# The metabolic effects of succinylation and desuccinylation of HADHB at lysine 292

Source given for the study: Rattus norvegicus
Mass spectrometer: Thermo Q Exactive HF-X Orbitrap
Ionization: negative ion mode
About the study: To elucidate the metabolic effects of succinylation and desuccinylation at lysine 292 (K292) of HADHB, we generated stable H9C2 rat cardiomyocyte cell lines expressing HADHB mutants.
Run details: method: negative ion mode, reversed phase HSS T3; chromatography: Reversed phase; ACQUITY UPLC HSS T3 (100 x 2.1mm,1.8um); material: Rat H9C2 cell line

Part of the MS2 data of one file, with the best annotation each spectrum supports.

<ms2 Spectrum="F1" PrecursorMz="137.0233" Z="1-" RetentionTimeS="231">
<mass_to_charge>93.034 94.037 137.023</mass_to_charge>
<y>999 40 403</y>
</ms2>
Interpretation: Ion C7H5O3-, likely [M-H]- of C7H6O3; structure open. Confidence 0.99.
Annotated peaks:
- 137.023 C7H5O3- precursor
- 93.034 C6H5O-
Candidates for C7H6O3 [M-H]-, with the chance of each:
- Salicylic acid, O=C(O)c1ccccc1O 0.31
- 3-hydroxybenzoic acid, O=C(O)c1cccc(O)c1 0.11
- 4-Hydroxybenzoic acid, O=C(O)c1ccc(O)cc1 0.10
- none of these 0.48

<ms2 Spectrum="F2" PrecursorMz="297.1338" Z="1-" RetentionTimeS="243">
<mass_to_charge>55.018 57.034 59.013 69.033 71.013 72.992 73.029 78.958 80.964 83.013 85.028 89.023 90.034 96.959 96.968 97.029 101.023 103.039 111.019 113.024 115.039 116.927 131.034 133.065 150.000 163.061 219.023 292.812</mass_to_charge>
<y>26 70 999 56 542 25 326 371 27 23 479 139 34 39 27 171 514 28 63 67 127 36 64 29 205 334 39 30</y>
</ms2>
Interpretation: Ion C15H21O6-, likely [M-H]- of C15H22O6; structure open. Confidence 0.96.
Annotated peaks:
- 163.061 C6H11O5-
- 131.034 C5H7O4-
- 115.039 C5H7O3-
- 113.024 C5H5O3-
- 101.023 C4H5O3-
- 97.029 C5H5O2-
- 89.023 C3H5O3-
- 85.028 C4H5O2-
- 73.029 C3H5O2-
- 71.013 C3H3O2-
- 69.033 C4H5O-
- 59.013 C2H3O2-
- 57.034 C3H5O-

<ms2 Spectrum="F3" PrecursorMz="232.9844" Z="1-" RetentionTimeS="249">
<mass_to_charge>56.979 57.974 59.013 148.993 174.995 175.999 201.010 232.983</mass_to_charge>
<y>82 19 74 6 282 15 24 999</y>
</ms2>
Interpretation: The ion is C10H5N2OS2-. Class: Benzothiazoles. Confidence 0.96.
Annotated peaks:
- 232.983 C10H5N2OS2- precursor
- 57.974 CNS-
- 56.979 C2HS-

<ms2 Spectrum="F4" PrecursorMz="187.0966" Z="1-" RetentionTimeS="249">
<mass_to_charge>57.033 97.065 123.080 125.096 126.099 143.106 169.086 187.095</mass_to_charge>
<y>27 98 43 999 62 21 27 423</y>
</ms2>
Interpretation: C9H16O4, seen as [M-H]-. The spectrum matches Azelaic acid, O=C(O)CCCCCCCC(=O)O (MSI level 2).
Annotated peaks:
- 187.095 C9H15O4- precursor
- 169.086 C9H13O3-
- 143.106 C8H15O2-
- 125.096 C8H13O-
- 123.080 C8H11O-
- 97.065 C6H9O-
- 57.033 C3H5O-

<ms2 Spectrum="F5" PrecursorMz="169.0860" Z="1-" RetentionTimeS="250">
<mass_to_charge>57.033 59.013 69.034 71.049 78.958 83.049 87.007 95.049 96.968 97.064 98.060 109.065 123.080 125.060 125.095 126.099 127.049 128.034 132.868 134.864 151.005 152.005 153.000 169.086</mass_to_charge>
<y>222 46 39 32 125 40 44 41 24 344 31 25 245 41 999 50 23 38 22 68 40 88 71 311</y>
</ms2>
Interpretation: The ion is C9H13O3-. Confidence 1.00.
Annotated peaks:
- 169.086 C9H13O3- precursor
- 125.095 C8H13O-
- 125.060 C7H9O2-
- 123.080 C8H11O-
- 97.064 C6H9O-
- 95.049 C6H7O-
- 87.007 C3H3O3-
- 83.049 C5H7O-
- 59.013 C2H3O2-
- 57.033 C3H5O-
